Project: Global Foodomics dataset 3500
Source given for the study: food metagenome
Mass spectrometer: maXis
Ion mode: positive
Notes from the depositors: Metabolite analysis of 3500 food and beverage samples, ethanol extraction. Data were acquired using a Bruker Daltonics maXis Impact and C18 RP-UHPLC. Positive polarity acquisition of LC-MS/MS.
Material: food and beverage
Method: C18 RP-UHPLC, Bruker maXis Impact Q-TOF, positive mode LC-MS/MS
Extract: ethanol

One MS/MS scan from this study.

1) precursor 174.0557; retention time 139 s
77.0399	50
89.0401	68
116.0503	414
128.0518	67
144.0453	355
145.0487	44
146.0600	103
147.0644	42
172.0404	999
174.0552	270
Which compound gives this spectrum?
Level 3: related to the [M+H]+ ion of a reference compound, O=C(O)c1c[nH]c(=O)c2ccccc12, with -O (-15.9949 Da). Likely C10H7NO2, observed as [M+H]+. The scaffold is a hypothesis.
Peaks: 174.0552 = C10H8NO2+ (precursor); 146.0600 = C9H8NO+ (CO lost); 144.0453 = C9H6NO+ (CH2O lost); 116.0503 = C8H6N+ (C2H2O2 lost); 89.0401 = C7H5+ (C3H3NO2 lost); 77.0399 = C6H5+ (C4H3NO2 lost)
